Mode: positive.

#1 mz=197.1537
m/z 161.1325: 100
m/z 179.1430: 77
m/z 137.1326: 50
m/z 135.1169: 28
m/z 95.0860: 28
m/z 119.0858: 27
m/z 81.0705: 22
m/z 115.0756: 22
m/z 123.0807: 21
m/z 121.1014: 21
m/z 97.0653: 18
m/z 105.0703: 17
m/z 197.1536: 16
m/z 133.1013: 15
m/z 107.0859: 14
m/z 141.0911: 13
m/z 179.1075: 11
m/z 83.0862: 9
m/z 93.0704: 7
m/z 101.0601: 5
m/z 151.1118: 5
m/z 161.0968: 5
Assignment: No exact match. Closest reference: 3-hydroxylauric acid, CCCCCCCCCC(O)CC(=O)O ([M+H-H2O]+ 199.1693), shifted by -2.0157 (-H2). 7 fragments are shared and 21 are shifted. Ion formula C12H21O2+. The formula is firmer than the structure. tR 8.7 min.
Fragment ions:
  81.0705: C6H9+
  83.0862: C6H11+
  93.0704: C7H9+
  95.0860: C7H11+
  97.0653: C6H9O+
  101.0601: C5H9O2+ loss of C7H12
  105.0703: C8H9+ loss of C4H12O2
  107.0859: C8H11+ loss of C4H10O2
  115.0756: C6H11O2+ loss of C6H10
  119.0858: C9H11+ loss of C3H10O2
  123.0807: C8H11O+ loss of C4H10O
  135.1169: C10H15+ loss of C2H6O2
  137.1326: C10H17+ loss of C2H4O2
  141.0911: C8H13O2+ loss of C4H8
  161.1325: C12H17+ loss of 2 H2O
  179.1430: C12H19O+ loss of H2O
  197.1536: precursor

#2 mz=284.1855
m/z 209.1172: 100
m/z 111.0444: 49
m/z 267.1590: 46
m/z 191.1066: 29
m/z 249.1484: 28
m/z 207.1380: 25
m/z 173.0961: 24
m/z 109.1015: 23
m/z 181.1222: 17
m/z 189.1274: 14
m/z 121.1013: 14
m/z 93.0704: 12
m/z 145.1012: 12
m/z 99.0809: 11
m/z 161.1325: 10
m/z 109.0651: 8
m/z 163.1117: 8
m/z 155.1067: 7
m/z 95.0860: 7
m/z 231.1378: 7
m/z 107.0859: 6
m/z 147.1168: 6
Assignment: C15H26NO4+; most likely C15H22O4 as [M+NH4]+. No structure assigned. (p = 1.00). tR 6.7 min.
Fragment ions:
  93.0704: C7H9+
  95.0860: C7H11+
  99.0809: C6H11O+
  107.0859: C8H11+
  109.0651: C7H9O+
  109.1015: C8H13+
  111.0444: C6H7O2+
  147.1168: C11H15+
  155.1067: C9H15O2+
  161.1325: C12H17+
  163.1117: C11H15O+
  173.0961: C12H13O+
  181.1222: C11H17O2+
  189.1274: C13H17O+ loss of C2H9NO3
  191.1066: C12H15O2+ loss of C3H11NO2
  207.1380: C13H19O2+ loss of C2H7NO2
  209.1172: C12H17O3+ loss of C3H9NO
  231.1378: C15H19O2+ loss of 2 H2O + NH3
  249.1484: C15H21O3+ loss of H2O + NH3
  267.1590: C15H23O4+ loss of NH3

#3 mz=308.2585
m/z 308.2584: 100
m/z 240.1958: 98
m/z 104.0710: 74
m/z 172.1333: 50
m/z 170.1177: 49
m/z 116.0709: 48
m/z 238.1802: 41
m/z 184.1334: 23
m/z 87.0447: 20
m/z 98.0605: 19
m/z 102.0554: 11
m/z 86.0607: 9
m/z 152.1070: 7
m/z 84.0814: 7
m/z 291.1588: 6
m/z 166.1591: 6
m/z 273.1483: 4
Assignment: Ion formula C19H34NO2+; adduct and structure open. (p = 1.00). tR 7.0 min.
Fragment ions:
  84.0814: C5H10N+
  86.0607: C4H8NO+
  87.0447: C4H7O2+
  98.0605: C5H8NO+
  102.0554: C4H8NO2+
  104.0710: C4H10NO2+
  116.0709: C5H10NO2+
  152.1070: C9H14NO+
  166.1591: C11H20N+
  170.1177: C9H16NO2+
  172.1333: C9H18NO2+
  184.1334: C10H18NO2+
  238.1802: C14H24NO2+ loss of C5H10
  240.1958: C14H26NO2+ loss of C5H8
  308.2584: precursor

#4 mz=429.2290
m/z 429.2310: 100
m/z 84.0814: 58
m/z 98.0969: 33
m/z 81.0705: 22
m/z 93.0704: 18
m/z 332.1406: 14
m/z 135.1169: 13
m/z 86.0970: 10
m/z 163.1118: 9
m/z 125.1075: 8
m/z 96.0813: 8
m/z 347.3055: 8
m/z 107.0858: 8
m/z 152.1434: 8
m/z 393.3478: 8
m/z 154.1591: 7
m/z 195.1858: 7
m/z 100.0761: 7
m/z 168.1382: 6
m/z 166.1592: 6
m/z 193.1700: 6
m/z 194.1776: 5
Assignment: Formula C23H29FN4O3 ([M+H]+), rings plus double bonds: 11. No structure assigned. tR 8.3 min.
Fragment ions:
  81.0705: C6H9+
  84.0814: C5H10N+
  86.0970: C5H12N+
  96.0813: C6H10N+
  98.0969: C6H12N+
  100.0761: C5H10NO+
  107.0858: C8H11+
  125.1075: C7H13N2+
  135.1169: C10H15+
  152.1434: C10H18N+
  154.1591: C10H20N+
  163.1118: C11H15O+
  166.1592: C11H20N+
  168.1382: C10H18NO+
  193.1700: C12H21N2+
  195.1858: C12H23N2+
  332.1406: C17H19FN3O3+ loss of C6H11N
  429.2310: precursor

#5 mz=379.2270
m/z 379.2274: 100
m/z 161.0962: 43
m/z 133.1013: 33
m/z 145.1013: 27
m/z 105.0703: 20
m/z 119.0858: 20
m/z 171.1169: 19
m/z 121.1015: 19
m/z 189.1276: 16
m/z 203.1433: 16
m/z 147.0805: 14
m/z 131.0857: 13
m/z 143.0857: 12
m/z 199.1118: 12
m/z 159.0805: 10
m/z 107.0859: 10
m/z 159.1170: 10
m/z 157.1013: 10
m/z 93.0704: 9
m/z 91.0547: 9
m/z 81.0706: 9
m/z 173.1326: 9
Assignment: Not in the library, but it fragments like 4-Androsten-11beta-ol-3,17-dione (CC12CC(O)C3C(CCC4=CC(=O)CCC43C)C1CCC2=O) offset by +76.0313 = +C6H4. 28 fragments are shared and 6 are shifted. Formula C25H30O3, [M+H]+. The scaffold is a hypothesis. tR 9.5 min.
Fragment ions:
  81.0706: C6H9+
  91.0547: C7H7+
  93.0704: C7H9+
  105.0703: C8H9+
  107.0859: C8H11+
  119.0858: C9H11+
  131.0857: C10H11+
  143.0857: C11H11+
  147.0805: C10H11O+
  157.1013: C12H13+
  159.0805: C11H11O+
  159.1170: C12H15+
  161.0962: C11H13O+
  171.1169: C13H15+
  189.1276: C13H17O+
  199.1118: C14H15O+
  379.2274: precursor

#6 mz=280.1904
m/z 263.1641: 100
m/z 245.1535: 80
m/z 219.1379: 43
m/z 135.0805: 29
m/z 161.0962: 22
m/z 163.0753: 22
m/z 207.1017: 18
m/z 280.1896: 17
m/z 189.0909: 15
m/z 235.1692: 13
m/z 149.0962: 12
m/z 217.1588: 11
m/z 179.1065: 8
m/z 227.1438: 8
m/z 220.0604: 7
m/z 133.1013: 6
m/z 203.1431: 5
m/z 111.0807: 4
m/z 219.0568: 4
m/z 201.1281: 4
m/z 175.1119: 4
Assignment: C16H26NO3+; most likely C16H22O3 as [M+NH4]+. No structure assigned. (p = 0.99). tR 8.4 min.
Fragment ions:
  111.0807: C7H11O+
  135.0805: C9H11O+
  149.0962: C10H13O+
  161.0962: C11H13O+
  163.0753: C10H11O2+
  175.1119: C12H15O+
  179.1065: C11H15O2+
  201.1281: C14H17O+ loss of C2H9NO2
  203.1431: C14H19O+ loss of C2H7NO2
  207.1017: C12H15O3+ loss of C4H11N
  217.1588: C15H21O+ loss of CH5NO2
  219.1379: C14H19O2+ loss of C2H7NO
  227.1438: C16H19O+ loss of 2 H2O + NH3
  235.1692: C15H23O2+ loss of CH3NO
  245.1535: C16H21O2+ loss of H2O + NH3
  263.1641: C16H23O3+ loss of NH3
  280.1896: precursor

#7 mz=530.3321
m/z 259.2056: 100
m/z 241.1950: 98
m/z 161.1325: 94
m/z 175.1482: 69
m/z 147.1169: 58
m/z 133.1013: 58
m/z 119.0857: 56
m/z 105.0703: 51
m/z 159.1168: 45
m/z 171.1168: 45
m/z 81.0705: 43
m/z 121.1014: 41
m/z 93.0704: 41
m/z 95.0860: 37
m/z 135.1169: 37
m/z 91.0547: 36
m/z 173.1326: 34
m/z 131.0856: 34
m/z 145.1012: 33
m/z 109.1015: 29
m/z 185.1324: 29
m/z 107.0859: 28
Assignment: C27H48NO9+; most likely C27H44O9 as [M+NH4]+. No structure assigned. (p = 0.97). tR 9.9 min.
Fragment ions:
  81.0705: C6H9+
  91.0547: C7H7+
  93.0704: C7H9+
  95.0860: C7H11+
  105.0703: C8H9+
  107.0859: C8H11+
  109.1015: C8H13+
  119.0857: C9H11+
  131.0856: C10H11+
  135.1169: C10H15+
  147.1169: C11H15+
  159.1168: C12H15+
  161.1325: C12H17+
  171.1168: C13H15+
  173.1326: C13H17+
  175.1482: C13H19+
  185.1324: C14H17+
  241.1950: C18H25+
  259.2056: C18H27O+

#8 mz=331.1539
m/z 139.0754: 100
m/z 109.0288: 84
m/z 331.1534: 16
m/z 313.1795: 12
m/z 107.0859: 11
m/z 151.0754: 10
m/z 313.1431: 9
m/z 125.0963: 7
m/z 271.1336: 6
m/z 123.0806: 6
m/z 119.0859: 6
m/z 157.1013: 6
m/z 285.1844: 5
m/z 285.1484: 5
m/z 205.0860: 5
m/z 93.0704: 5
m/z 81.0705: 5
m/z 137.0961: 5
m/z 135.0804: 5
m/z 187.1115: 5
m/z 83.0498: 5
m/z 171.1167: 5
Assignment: Ion formula C19H23O5+; adduct and structure open. (p = 1.00). tR 7.5 min.
Fragment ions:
  81.0705: C6H9+
  83.0498: C5H7O+
  93.0704: C7H9+
  107.0859: C8H11+
  109.0288: C6H5O2+
  119.0859: C9H11+
  123.0806: C8H11O+
  125.0963: C8H13O+
  135.0804: C9H11O+
  137.0961: C9H13O+
  139.0754: C8H11O2+
  151.0754: C9H11O2+
  157.1013: C12H13+
  171.1167: C13H15+
  187.1115: C13H15O+
  205.0860: C12H13O3+
  271.1336: C17H19O3+ loss of C2H4O2
  331.1534: precursor

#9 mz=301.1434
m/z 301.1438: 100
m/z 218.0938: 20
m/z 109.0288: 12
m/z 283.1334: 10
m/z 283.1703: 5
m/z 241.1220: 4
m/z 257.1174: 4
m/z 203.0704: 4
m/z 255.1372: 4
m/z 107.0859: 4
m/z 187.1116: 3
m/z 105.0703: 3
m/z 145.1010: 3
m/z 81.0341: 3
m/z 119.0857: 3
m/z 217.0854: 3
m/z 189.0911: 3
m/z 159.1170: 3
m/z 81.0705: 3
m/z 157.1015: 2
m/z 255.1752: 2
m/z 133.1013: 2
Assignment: Ion formula C18H21O4+; adduct and structure open. (p = 0.99). tR 8.1 min.
Fragment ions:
  81.0341: C5H5O+
  81.0705: C6H9+
  105.0703: C8H9+
  107.0859: C8H11+
  109.0288: C6H5O2+
  119.0857: C9H11+
  157.1015: C12H13+
  159.1170: C12H15+
  187.1116: C13H15O+
  189.0911: C12H13O2+
  203.0704: C12H11O3+ loss of C6H10O
  218.0938: C13H14O3+•
  257.1174: C16H17O3+ loss of C2H4O
  283.1334: C18H19O3+ loss of H2O
  301.1438: precursor

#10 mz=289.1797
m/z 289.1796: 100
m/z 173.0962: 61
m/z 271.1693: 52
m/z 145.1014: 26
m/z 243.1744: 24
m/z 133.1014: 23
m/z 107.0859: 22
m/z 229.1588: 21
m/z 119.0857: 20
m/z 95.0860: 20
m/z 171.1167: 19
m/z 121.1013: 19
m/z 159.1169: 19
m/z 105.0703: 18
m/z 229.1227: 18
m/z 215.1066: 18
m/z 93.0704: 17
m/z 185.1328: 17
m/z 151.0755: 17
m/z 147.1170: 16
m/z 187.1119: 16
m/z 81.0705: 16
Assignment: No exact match. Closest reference: 3,8,12,16-tetramethyl-7,18-dioxatricyclo[13.3.0.06,8]octadeca-2,11,15-trien-17-one, CC1=CCCC2(C)OC2CCC(C)=CC2OC(=O)C(C)=C2CC1 ([M+H]+ 317.2111), shifted by -28.0313 (-C2H4). 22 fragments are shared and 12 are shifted. Formula C18H24O3, [M+H]+. The link is tentative. tR 9.6 min.
Fragment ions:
  81.0705: C6H9+
  93.0704: C7H9+
  95.0860: C7H11+
  105.0703: C8H9+
  107.0859: C8H11+
  119.0857: C9H11+
  147.1170: C11H15+
  159.1169: C12H15+
  171.1167: C13H15+
  173.0962: C12H13O+
  185.1328: C14H17+
  229.1588: C16H21O+ loss of C2H4O2
  243.1744: C17H23O+ loss of CH2O2
  271.1693: C18H23O2+ loss of H2O
  289.1796: precursor

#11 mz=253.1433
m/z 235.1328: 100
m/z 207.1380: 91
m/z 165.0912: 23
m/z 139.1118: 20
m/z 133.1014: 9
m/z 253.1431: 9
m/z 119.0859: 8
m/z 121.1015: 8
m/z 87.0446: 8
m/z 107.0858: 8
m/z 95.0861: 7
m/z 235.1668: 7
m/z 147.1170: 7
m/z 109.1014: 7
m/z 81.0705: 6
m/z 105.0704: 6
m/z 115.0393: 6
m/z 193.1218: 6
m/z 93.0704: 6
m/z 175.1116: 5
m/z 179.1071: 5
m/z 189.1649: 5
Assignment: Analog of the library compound (CC(C(=O)O)=C1CCC2(C)CCC(O)C(C)C2C1=O); mass difference -14.0157, -CH2. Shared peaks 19, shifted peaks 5. Formula C14H20O4, [M+H]+. Treat the relationship as a lead only. tR 9.1 min.
Fragment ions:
  81.0705: C6H9+
  93.0704: C7H9+
  95.0861: C7H11+
  105.0704: C8H9+
  107.0858: C8H11+
  109.1014: C8H13+
  119.0859: C9H11+
  147.1170: C11H15+
  175.1116: C12H15O+ loss of C2H6O3
  207.1380: C13H19O2+ loss of CH2O2
  235.1328: C14H19O3+ loss of H2O
  253.1431: precursor

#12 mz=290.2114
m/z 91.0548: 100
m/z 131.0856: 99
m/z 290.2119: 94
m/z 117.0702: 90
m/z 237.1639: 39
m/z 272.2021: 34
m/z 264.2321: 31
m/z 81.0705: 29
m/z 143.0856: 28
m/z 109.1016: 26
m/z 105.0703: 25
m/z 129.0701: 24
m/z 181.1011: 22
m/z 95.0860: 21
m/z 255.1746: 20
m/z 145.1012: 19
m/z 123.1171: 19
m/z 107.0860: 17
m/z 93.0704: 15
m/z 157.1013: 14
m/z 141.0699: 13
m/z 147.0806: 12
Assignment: Ion formula C18H28NO2+; adduct and structure open. (p = 0.99). tR 6.9 min.
Fragment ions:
  81.0705: C6H9+
  91.0548: C7H7+
  93.0704: C7H9+
  95.0860: C7H11+
  105.0703: C8H9+
  107.0860: C8H11+
  109.1016: C8H13+
  117.0702: C9H9+
  123.1171: C9H15+
  129.0701: C10H9+
  131.0856: C10H11+
  141.0699: C11H9+
  143.0856: C11H11+
  147.0806: C10H11O+
  157.1013: C12H13+
  237.1639: C18H21+ loss of 2 H2O + NH3
  255.1746: C18H23O+ loss of H2O + NH3
  272.2021: C18H26NO+ loss of H2O
  290.2119: precursor

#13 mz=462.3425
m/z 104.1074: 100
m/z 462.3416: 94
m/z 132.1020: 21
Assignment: Ion formula C24H48NO7+; adduct and structure open. (p = 0.90). tR 9.9 min.
Fragment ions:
  104.1074: C5H14NO+
  132.1020: C6H14NO2+
  462.3416: precursor

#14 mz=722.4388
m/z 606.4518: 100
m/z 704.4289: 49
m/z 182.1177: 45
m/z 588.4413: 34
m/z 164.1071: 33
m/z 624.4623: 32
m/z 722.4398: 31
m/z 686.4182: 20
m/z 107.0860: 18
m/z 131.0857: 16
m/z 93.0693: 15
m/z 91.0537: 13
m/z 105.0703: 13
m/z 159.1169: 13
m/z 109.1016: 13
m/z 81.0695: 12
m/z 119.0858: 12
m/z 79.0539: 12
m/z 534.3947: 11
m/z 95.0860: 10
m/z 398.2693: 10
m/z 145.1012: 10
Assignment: Best formula C39H64NO9P as [M+H]+; not identified further. tR 9.7 min.
Fragment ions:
  79.0539: C6H7+
  81.0695: C6H9+
  91.0537: C7H7+
  93.0693: C7H9+
  95.0860: C7H11+
  105.0703: C8H9+
  107.0860: C8H11+
  109.1016: C8H13+
  119.0858: C9H11+
  131.0857: C10H11+
  159.1169: C12H15+
  164.1071: C10H14NO+
  182.1177: C10H16NO2+
  398.2693: C25H36NO3+
  686.4182: C39H61NO7P+ loss of 2 H2O
  704.4289: C39H63NO8P+ loss of H2O
  722.4398: precursor

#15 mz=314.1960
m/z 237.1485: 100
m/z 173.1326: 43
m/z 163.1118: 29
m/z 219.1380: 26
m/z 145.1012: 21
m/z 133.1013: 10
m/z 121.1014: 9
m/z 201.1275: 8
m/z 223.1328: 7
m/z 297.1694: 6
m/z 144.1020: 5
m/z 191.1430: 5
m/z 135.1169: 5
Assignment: C16H28NO5+; most likely C16H24O5 as [M+NH4]+. No structure assigned. (p = 0.99). tR 8.3 min.
Fragment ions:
  135.1169: C10H15+
  163.1118: C11H15O+
  173.1326: C13H17+
  191.1430: C13H19O+
  201.1275: C14H17O+
  219.1380: C14H19O2+ loss of C2H9NO3
  223.1328: C13H19O3+ loss of C3H9NO2
  237.1485: C14H21O3+ loss of C2H7NO2

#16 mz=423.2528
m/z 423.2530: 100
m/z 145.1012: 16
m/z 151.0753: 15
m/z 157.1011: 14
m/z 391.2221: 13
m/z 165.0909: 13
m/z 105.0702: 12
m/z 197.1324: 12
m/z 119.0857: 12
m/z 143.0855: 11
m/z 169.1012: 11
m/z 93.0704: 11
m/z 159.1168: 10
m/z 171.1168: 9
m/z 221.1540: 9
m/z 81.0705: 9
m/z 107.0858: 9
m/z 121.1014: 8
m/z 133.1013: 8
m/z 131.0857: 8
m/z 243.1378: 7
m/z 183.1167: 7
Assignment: Ion formula C27H35O4+; adduct and structure open. (p = 0.97). tR 8.2 min.
Fragment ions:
  81.0705: C6H9+
  93.0704: C7H9+
  105.0702: C8H9+
  107.0858: C8H11+
  119.0857: C9H11+
  131.0857: C10H11+
  143.0855: C11H11+
  151.0753: C9H11O2+
  157.1011: C12H13+
  159.1168: C12H15+
  165.0909: C10H13O2+
  169.1012: C13H13+
  171.1168: C13H15+
  183.1167: C14H15+
  197.1324: C15H17+
  221.1540: C14H21O2+
  243.1378: C16H19O2+
  423.2530: precursor

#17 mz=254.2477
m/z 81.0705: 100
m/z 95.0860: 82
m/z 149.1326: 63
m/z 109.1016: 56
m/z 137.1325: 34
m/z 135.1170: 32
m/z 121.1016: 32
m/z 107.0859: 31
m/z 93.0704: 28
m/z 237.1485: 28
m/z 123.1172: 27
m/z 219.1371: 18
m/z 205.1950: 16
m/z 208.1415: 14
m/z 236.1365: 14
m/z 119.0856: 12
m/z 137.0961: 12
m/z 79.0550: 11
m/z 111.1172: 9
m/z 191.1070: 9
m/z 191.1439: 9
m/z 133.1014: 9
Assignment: Ion formula C16H32NO+; adduct and structure open. (p = 0.99). tR 7.4 min.
Candidates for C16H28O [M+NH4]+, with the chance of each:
  3-methoxy-3,7,11-trimethyldodeca-1,6,10-triene, C=CC(C)(CCC=C(C)CCC=C(C)C)OC: 0.19
  1-methoxy-3,7,11-trimethyldodeca-2,6,10-triene, COCC=C(C)CCC=C(C)CCC=C(C)C: 0.05
  not listed: 0.76
Fragment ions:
  79.0550: C6H7+
  81.0705: C6H9+
  93.0704: C7H9+
  95.0860: C7H11+
  107.0859: C8H11+
  109.1016: C8H13+
  111.1172: C8H15+
  119.0856: C9H11+
  123.1172: C9H15+
  135.1170: C10H15+
  137.0961: C9H13O+
  137.1325: C10H17+
  205.1950: C15H25+ loss of CH7NO

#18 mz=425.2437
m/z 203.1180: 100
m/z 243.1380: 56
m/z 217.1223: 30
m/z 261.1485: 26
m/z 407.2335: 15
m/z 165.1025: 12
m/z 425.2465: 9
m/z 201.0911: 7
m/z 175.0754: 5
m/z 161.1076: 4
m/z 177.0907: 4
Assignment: Ion formula C25H33N2O4+; adduct and structure open. (p = 0.99). tR 6.4 min.
Fragment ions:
  161.1076: C10H13N2+
  165.1025: C9H13N2O+
  175.0754: C11H11O2+
  177.0907: C11H13O2+
  201.0911: C13H13O2+
  203.1180: C12H15N2O+
  217.1223: C14H17O2+
  243.1380: C16H19O2+
  261.1485: C16H21O3+
  407.2335: C25H31N2O3+ loss of H2O
  425.2465: precursor

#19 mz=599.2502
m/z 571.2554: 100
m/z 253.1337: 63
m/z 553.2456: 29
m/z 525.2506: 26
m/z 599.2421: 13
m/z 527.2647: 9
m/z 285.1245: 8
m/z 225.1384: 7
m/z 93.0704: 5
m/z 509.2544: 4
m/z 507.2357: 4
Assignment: Ion formula C33H35N4O7+; adduct and structure open. Likely class: Tetrapyrroles and derivatives. (p = 0.97). tR 9.0 min.
Fragment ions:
  93.0704: C7H9+
  225.1384: C15H17N2+
  253.1337: C16H17N2O+
  285.1245: C16H17N2O3+
  525.2506: C31H33N4O4+ loss of C2H2O3
  553.2456: C32H33N4O5+ loss of CH2O2
  571.2554: C32H35N4O6+ loss of CO

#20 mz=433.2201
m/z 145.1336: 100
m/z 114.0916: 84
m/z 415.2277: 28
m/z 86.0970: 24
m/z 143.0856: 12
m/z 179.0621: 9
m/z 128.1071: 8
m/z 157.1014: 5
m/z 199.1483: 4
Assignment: Formula only (level 4): C23H27F3N4O, [M+H]+. tR 7.3 min.
Fragment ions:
  86.0970: C5H12N+
  114.0916: C6H12NO+
  128.1071: C7H14NO+
  143.0856: C11H11+
  145.1336: C7H17N2O+
  157.1014: C12H13+
  179.0621: C9H8FN2O+
  199.1483: C15H19+

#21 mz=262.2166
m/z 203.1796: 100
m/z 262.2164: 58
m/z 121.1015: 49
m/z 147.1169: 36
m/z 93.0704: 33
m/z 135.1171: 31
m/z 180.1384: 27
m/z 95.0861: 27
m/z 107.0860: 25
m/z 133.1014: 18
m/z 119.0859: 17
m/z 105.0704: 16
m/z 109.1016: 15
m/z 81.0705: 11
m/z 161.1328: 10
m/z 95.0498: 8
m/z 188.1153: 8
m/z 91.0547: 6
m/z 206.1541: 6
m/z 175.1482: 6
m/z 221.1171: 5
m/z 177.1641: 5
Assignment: Ion formula C17H28NO+; adduct and structure open. (p = 0.98). tR 8.6 min.
Fragment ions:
  81.0705: C6H9+
  91.0547: C7H7+
  93.0704: C7H9+
  95.0498: C6H7O+
  95.0861: C7H11+
  105.0704: C8H9+
  107.0860: C8H11+
  109.1016: C8H13+
  119.0859: C9H11+
  135.1171: C10H15+
  147.1169: C11H15+
  161.1328: C12H17+
  175.1482: C13H19+ loss of C4H9NO
  177.1641: C13H21+ loss of C4H7NO
  180.1384: C11H18NO+ loss of C6H10
  203.1796: C15H23+ loss of C2H5NO
  206.1541: C13H20NO+ loss of C4H8
  262.2164: precursor

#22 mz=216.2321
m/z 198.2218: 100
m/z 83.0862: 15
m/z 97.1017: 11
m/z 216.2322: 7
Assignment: Ion formula C13H30NO+; adduct and structure open. (p = 1.00). tR 8.5 min.
Fragment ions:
  83.0862: C6H11+
  97.1017: C7H13+
  198.2218: C13H28N+ loss of H2O
  216.2322: precursor

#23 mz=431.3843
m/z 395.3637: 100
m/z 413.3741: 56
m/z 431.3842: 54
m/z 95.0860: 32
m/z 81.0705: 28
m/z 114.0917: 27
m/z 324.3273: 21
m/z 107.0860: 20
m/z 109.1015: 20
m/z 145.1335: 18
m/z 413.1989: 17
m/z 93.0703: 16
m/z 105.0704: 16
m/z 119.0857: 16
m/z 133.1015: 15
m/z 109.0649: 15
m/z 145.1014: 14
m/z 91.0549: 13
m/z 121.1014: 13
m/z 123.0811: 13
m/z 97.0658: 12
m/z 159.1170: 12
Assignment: C24H51N2O4+; most likely C24H50N2O4 as [M+H]+. No structure assigned. (p = 0.91). tR 6.8 min.
Fragment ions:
  81.0705: C6H9+
  91.0549: C7H7+
  93.0703: C7H9+
  95.0860: C7H11+
  97.0658: C6H9O+
  105.0704: C8H9+
  107.0860: C8H11+
  109.0649: C7H9O+
  109.1015: C8H13+
  114.0917: C6H12NO+
  119.0857: C9H11+
  123.0811: C8H11O+
  145.1335: C7H17N2O+
  159.1170: C12H15+
  324.3273: C21H42NO+
  395.3637: C24H47N2O2+ loss of 2 H2O
  413.3741: C24H49N2O3+ loss of H2O
  431.3842: precursor

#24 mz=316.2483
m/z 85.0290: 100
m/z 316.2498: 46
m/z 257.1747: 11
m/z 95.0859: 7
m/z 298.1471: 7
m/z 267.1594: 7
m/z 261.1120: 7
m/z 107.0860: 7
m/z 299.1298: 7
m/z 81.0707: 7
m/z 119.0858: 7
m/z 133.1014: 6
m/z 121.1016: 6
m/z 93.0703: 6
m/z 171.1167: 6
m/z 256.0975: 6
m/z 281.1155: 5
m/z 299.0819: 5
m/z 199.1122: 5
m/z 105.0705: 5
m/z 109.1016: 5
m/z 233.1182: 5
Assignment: Ion formula C17H34NO4+; adduct and structure open. (p = 0.98). tR 8.1 min.
Fragment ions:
  81.0707: C6H9+
  85.0290: C4H5O2+
  93.0703: C7H9+
  95.0859: C7H11+
  105.0705: C8H9+
  107.0860: C8H11+
  109.1016: C8H13+
  119.0858: C9H11+
  171.1167: C13H15+
  257.1747: C14H25O4+ loss of C3H9N
  316.2498: precursor

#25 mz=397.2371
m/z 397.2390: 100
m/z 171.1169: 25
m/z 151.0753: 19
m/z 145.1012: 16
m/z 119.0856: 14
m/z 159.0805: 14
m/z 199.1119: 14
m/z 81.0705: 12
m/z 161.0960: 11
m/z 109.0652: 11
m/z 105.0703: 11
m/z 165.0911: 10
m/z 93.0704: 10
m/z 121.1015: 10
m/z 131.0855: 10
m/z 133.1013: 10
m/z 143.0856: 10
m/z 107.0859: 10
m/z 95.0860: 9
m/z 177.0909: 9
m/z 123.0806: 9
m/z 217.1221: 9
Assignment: Ion formula C25H33O4+; adduct and structure open. (p = 1.00). tR 8.0 min.
Fragment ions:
  81.0705: C6H9+
  93.0704: C7H9+
  95.0860: C7H11+
  105.0703: C8H9+
  107.0859: C8H11+
  109.0652: C7H9O+
  119.0856: C9H11+
  123.0806: C8H11O+
  131.0855: C10H11+
  143.0856: C11H11+
  151.0753: C9H11O2+
  159.0805: C11H11O+
  161.0960: C11H13O+
  165.0911: C10H13O2+
  171.1169: C13H15+
  177.0909: C11H13O2+
  199.1119: C14H15O+
  217.1221: C14H17O2+
  397.2390: precursor

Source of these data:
Source given for the study: environmental samples
MS platform: Q Exactive
Preparation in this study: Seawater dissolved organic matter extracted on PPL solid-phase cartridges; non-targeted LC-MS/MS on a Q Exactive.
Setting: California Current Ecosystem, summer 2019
Extract: PPL solid-phase extraction
Material: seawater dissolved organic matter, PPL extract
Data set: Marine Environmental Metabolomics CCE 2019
